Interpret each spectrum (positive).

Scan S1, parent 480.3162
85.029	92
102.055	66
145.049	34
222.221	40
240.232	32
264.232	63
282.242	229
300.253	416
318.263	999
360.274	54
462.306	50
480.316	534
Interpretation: Composition C23H46NO9+; not identified further. Class: Fatty Acyls. Estimated probability 0.97. Observed at 264 s.
Peak formulas, by exact mass: 85.029 = C4H5O2+; 102.055 = C4H8NO2+; 222.221 = C15H28N+; 282.242 = C17H32NO2+; 300.253 = C17H34NO3+; 318.263 = C17H36NO4+; 360.274 = C19H38NO5+; 462.306 = C23H44NO8+; 480.316 = C23H46NO9+ precursor

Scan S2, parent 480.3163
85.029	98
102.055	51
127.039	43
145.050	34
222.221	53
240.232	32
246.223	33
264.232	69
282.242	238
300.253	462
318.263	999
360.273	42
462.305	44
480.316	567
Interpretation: Composition C23H46NO9+; not identified further. Class: Fatty Acyls. Estimated probability 0.97. Observed at 265 s.
Peak formulas, by exact mass: 85.029 = C4H5O2+; 102.055 = C4H8NO2+; 222.221 = C15H28N+; 282.242 = C17H32NO2+; 300.253 = C17H34NO3+; 318.263 = C17H36NO4+; 360.273 = C19H38NO5+; 462.305 = C23H44NO8+; 480.316 = C23H46NO9+ precursor

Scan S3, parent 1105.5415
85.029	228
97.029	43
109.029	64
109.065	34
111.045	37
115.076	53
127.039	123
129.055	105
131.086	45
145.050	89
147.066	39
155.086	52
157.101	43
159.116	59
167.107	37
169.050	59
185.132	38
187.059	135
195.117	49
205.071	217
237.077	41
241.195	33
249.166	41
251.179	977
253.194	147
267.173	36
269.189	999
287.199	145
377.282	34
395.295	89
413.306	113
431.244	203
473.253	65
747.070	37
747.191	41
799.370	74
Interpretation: Composition C53H85O24+; not identified further. Class: Steroids and steroid derivatives. Estimated probability 0.99. Observed at 266 s.
Peak formulas, by exact mass: 85.029 = C4H5O2+; 97.029 = C5H5O2+; 109.029 = C6H5O2+; 115.076 = C6H11O2+; 129.055 = C6H9O3+; 131.086 = C10H11+; 145.050 = C6H9O4+; 155.086 = C12H11+; 157.101 = C12H13+; 159.116 = C12H15+; 169.050 = C8H9O4+; 187.059 = C8H11O5+; 195.117 = C15H15+; 205.071 = C8H13O6+; 251.179 = C19H23+; 253.194 = C19H25+; 269.189 = C19H25O+; 395.295 = C27H39O2+; 413.306 = C27H41O3+; 431.244 = C25H35O6+; 473.253 = C27H37O7+

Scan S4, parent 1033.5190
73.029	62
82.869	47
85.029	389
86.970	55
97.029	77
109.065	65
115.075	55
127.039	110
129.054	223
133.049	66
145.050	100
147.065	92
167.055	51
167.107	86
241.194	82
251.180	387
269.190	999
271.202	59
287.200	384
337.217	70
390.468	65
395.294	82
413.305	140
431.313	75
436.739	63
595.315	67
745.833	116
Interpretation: Composition C50H81O22+; not identified further. Class: Steroids and steroid derivatives. Estimated probability 1.00. Observed at 266 s.
Peak formulas, by exact mass: 73.029 = C3H5O2+; 85.029 = C4H5O2+; 97.029 = C5H5O2+; 109.065 = C7H9O+; 115.075 = C6H11O2+; 129.054 = C6H9O3+; 133.049 = C5H9O4+; 145.050 = C6H9O4+; 147.065 = C6H11O4+; 167.055 = C5H11O6+; 167.107 = C10H15O2+; 251.180 = C19H23+; 269.190 = C19H25O+; 287.200 = C19H27O2+; 337.217 = C23H29O2+; 395.294 = C27H39O2+; 413.305 = C27H41O3+; 595.315 = C24H51O16+

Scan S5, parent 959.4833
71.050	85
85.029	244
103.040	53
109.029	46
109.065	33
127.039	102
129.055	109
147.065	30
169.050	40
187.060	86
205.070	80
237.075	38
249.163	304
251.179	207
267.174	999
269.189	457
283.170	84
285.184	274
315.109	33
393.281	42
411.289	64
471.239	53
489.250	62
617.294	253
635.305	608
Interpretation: Likely formula C47H74O20 ([M+H]+, ion C47H75O20+). Class: Steroids and steroid derivatives. Estimated probability 0.92. Observed at 267 s.
Peak formulas, by exact mass: 71.050 = C4H7O+; 85.029 = C4H5O2+; 103.040 = C4H7O3+; 109.029 = C6H5O2+; 129.055 = C6H9O3+; 187.060 = C8H11O5+; 205.070 = C8H13O6+; 249.163 = C19H21+; 251.179 = C19H23+; 267.174 = C19H23O+; 269.189 = C19H25O+; 283.170 = C19H23O2+; 285.184 = C19H25O2+; 411.289 = C27H39O3+; 471.239 = C27H35O7+; 617.294 = C33H45O11+; 635.305 = C33H47O12+

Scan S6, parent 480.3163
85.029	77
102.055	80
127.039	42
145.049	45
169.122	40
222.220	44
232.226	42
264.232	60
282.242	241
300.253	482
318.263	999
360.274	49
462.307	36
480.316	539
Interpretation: Composition C23H46NO9+; not identified further. Class: Fatty Acyls. Estimated probability 0.97. Observed at 267 s.
Peak formulas, by exact mass: 85.029 = C4H5O2+; 102.055 = C4H8NO2+; 145.049 = C6H9O4+; 169.122 = C10H17O2+; 232.226 = C13H30NO2+; 282.242 = C17H32NO2+; 300.253 = C17H34NO3+; 318.263 = C17H36NO4+; 360.274 = C19H38NO5+; 480.316 = C23H46NO9+ precursor

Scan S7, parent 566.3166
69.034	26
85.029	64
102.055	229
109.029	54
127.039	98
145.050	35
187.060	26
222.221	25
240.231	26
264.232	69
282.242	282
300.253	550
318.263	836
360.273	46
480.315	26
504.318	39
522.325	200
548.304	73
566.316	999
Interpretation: Composition C26H48NO12+; not identified further. Estimated probability 0.97. Observed at 267 s.
Peak formulas, by exact mass: 85.029 = C4H5O2+; 102.055 = C4H8NO2+; 109.029 = C6H5O2+; 145.050 = C6H9O4+; 264.232 = C17H30NO+; 282.242 = C17H32NO2+; 300.253 = C17H34NO3+; 318.263 = C17H36NO4+; 504.318 = C25H46NO9+; 522.325 = C25H48NO10+; 548.304 = C26H46NO11+; 566.316 = C26H48NO12+ precursor

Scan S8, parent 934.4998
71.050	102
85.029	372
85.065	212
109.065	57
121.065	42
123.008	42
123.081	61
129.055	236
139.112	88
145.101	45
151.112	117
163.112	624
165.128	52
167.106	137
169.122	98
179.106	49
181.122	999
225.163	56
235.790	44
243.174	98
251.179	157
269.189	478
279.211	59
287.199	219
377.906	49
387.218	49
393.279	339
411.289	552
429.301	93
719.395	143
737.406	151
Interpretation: Likely formula C45H72O19 ([M+NH4]+, ion C45H76NO19+). Class: Steroids and steroid derivatives. Estimated probability 0.98. Observed at 268 s.
Peak formulas, by exact mass: 71.050 = C4H7O+; 85.029 = C4H5O2+; 85.065 = C5H9O+; 109.065 = C7H9O+; 121.065 = C8H9O+; 123.081 = C8H11O+; 129.055 = C6H9O3+; 139.112 = C9H15O+; 145.101 = C11H13+; 151.112 = C10H15O+; 163.112 = C11H15O+; 167.106 = C10H15O2+; 169.122 = C10H17O2+; 179.106 = C11H15O2+; 181.122 = C11H17O2+; 225.163 = C17H21+; 243.174 = C17H23O+; 251.179 = C19H23+; 269.189 = C19H25O+; 279.211 = C21H27+; 287.199 = C19H27O2+; 393.279 = C27H37O2+; 411.289 = C27H39O3+; 429.301 = C27H41O4+

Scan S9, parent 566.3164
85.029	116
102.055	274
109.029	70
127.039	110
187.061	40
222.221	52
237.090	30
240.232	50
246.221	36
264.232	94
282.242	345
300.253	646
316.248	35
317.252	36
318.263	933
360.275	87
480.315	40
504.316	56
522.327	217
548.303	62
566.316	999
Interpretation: Composition C26H48NO12+; not identified further. Estimated probability 0.97. Observed at 268 s.
Peak formulas, by exact mass: 85.029 = C4H5O2+; 102.055 = C4H8NO2+; 109.029 = C6H5O2+; 187.061 = C8H11O5+; 222.221 = C15H28N+; 240.232 = C15H30NO+; 264.232 = C17H30NO+; 282.242 = C17H32NO2+; 300.253 = C17H34NO3+; 318.263 = C17H36NO4+; 360.275 = C19H38NO5+; 480.315 = C23H46NO9+; 504.316 = C25H46NO9+; 522.327 = C25H48NO10+; 566.316 = C26H48NO12+ precursor

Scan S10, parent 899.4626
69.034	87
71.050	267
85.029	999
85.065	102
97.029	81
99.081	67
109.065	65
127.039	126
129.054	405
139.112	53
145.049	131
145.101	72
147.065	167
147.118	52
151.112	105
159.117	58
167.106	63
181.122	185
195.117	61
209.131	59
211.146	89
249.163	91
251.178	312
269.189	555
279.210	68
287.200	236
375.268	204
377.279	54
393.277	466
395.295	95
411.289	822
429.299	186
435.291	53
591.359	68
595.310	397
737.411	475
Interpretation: Composition C45H71O18+; not identified further. Estimated probability 1.00. Observed at 269 s.
Peak formulas, by exact mass: 69.034 = C4H5O+; 71.050 = C4H7O+; 85.029 = C4H5O2+; 85.065 = C5H9O+; 97.029 = C5H5O2+; 99.081 = C6H11O+; 109.065 = C7H9O+; 129.054 = C6H9O3+; 139.112 = C9H15O+; 145.049 = C6H9O4+; 145.101 = C11H13+; 147.065 = C6H11O4+; 147.118 = C11H15+; 151.112 = C10H15O+; 159.117 = C12H15+; 167.106 = C10H15O2+; 181.122 = C11H17O2+; 195.117 = C15H15+; 249.163 = C19H21+; 251.178 = C19H23+; 269.189 = C19H25O+; 279.210 = C21H27+; 287.200 = C19H27O2+; 375.268 = C27H35O+; 393.277 = C27H37O2+; 395.295 = C27H39O2+; 411.289 = C27H39O3+; 429.299 = C27H41O4+; 591.359 = C26H55O14+; 595.310 = C31H47O11+; 737.411 = C39H61O13+

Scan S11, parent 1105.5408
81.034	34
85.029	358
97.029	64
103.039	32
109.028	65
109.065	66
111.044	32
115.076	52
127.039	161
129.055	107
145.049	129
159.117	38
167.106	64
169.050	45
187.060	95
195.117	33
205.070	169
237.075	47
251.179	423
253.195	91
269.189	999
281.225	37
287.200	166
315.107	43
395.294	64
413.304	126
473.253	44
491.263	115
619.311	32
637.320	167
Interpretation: Composition C53H85O24+; not identified further. Class: Steroids and steroid derivatives. Estimated probability 0.99. Observed at 270 s.
Peak formulas, by exact mass: 85.029 = C4H5O2+; 97.029 = C5H5O2+; 109.028 = C6H5O2+; 109.065 = C7H9O+; 115.076 = C6H11O2+; 129.055 = C6H9O3+; 145.049 = C6H9O4+; 167.106 = C10H15O2+; 169.050 = C8H9O4+; 187.060 = C8H11O5+; 205.070 = C8H13O6+; 237.075 = C12H13O5+; 251.179 = C19H23+; 253.195 = C19H25+; 269.189 = C19H25O+; 287.200 = C19H27O2+; 315.107 = C14H19O8+; 395.294 = C27H39O2+; 413.304 = C27H41O3+; 473.253 = C27H37O7+; 491.263 = C27H39O8+; 637.320 = C33H49O12+

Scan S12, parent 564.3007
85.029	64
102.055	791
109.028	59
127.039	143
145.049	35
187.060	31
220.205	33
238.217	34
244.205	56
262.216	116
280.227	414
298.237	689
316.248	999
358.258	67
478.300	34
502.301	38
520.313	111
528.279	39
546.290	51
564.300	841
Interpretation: Likely formula C26H45NO12 ([M+H]+, ion C26H46NO12+). Estimated probability 0.82. Observed at 270 s.
Peak formulas, by exact mass: 85.029 = C4H5O2+; 102.055 = C4H8NO2+; 109.028 = C6H5O2+; 244.205 = C17H26N+; 262.216 = C17H28NO+; 280.227 = C17H30NO2+; 298.237 = C17H32NO3+; 316.248 = C17H34NO4+; 358.258 = C19H36NO5+; 520.313 = C25H46NO10+; 546.290 = C26H44NO11+; 564.300 = C26H46NO12+ precursor

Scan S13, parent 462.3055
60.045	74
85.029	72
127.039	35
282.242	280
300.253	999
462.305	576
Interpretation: Best ion formula, uncertain: C23H44NO8+. Estimated probability 0.81. Observed at 270 s.
Peak formulas, by exact mass: 60.045 = C2H6NO+; 85.029 = C4H5O2+; 282.242 = C17H32NO2+; 300.253 = C17H34NO3+; 462.305 = C23H44NO8+ precursor

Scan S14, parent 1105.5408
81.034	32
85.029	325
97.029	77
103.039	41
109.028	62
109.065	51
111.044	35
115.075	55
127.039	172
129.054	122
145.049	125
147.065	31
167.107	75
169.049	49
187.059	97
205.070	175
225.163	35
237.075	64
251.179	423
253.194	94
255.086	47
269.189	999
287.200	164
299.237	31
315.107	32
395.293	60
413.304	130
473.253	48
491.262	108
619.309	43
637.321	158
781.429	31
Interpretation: Composition C53H85O24+; not identified further. Class: Steroids and steroid derivatives. Estimated probability 0.99. Observed at 271 s.
Peak formulas, by exact mass: 85.029 = C4H5O2+; 97.029 = C5H5O2+; 103.039 = C4H7O3+; 109.028 = C6H5O2+; 109.065 = C7H9O+; 115.075 = C6H11O2+; 129.054 = C6H9O3+; 145.049 = C6H9O4+; 167.107 = C10H15O2+; 169.049 = C8H9O4+; 187.059 = C8H11O5+; 205.070 = C8H13O6+; 237.075 = C12H13O5+; 251.179 = C19H23+; 253.194 = C19H25+; 255.086 = C12H15O6+; 269.189 = C19H25O+; 287.200 = C19H27O2+; 395.293 = C27H39O2+; 413.304 = C27H41O3+; 473.253 = C27H37O7+; 491.262 = C27H39O8+; 619.309 = C33H47O11+; 637.321 = C33H49O12+

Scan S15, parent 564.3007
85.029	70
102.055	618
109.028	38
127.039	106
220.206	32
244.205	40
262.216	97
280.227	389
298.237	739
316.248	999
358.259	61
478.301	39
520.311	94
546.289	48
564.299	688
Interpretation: Likely formula C26H45NO12 ([M+H]+, ion C26H46NO12+). Estimated probability 0.82. Observed at 271 s.
Peak formulas, by exact mass: 85.029 = C4H5O2+; 102.055 = C4H8NO2+; 262.216 = C17H28NO+; 280.227 = C17H30NO2+; 298.237 = C17H32NO3+; 316.248 = C17H34NO4+; 358.259 = C19H36NO5+; 520.311 = C25H46NO10+; 546.289 = C26H44NO11+; 564.299 = C26H46NO12+ precursor

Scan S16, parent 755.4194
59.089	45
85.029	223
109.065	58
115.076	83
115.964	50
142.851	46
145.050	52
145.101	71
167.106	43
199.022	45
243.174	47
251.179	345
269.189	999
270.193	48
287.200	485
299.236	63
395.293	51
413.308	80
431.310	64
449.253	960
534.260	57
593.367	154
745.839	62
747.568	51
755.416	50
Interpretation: Composition C39H63O14+; not identified further. Class: Steroids and steroid derivatives. Estimated probability 0.99. Observed at 272 s.
Peak formulas, by exact mass: 85.029 = C4H5O2+; 109.065 = C7H9O+; 115.076 = C6H11O2+; 145.050 = C6H9O4+; 145.101 = C11H13+; 167.106 = C10H15O2+; 243.174 = C17H23O+; 251.179 = C19H23+; 269.189 = C19H25O+; 287.200 = C19H27O2+; 299.236 = C21H31O+; 395.293 = C27H39O2+; 449.253 = C25H37O7+; 593.367 = C33H53O9+; 755.416 = C39H63O14+ precursor

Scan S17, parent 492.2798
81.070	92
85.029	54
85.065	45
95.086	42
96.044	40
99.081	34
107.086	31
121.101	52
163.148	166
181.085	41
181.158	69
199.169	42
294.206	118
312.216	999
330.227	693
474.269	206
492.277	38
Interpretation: Composition C23H42NO10+; not identified further. Estimated probability 0.99. Observed at 272 s.
Peak formulas, by exact mass: 81.070 = C6H9+; 85.029 = C4H5O2+; 85.065 = C5H9O+; 95.086 = C7H11+; 121.101 = C9H13+; 163.148 = C12H19+; 181.085 = C10H13O3+; 181.158 = C12H21O+; 199.169 = C12H23O2+; 294.206 = C17H28NO3+; 312.216 = C17H30NO4+; 330.227 = C17H32NO5+; 474.269 = C23H40NO9+; 492.277 = C23H42NO10+ precursor

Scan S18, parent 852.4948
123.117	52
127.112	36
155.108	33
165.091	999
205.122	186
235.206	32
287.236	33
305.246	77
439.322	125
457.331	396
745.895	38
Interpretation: No confident match or formula. Observed at 272 s.

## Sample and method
Species: Ruscus aculeatus
Acquired on: Orbitrap Fusion
Setting: botanical garden, adult live plants
Material: stem
Project: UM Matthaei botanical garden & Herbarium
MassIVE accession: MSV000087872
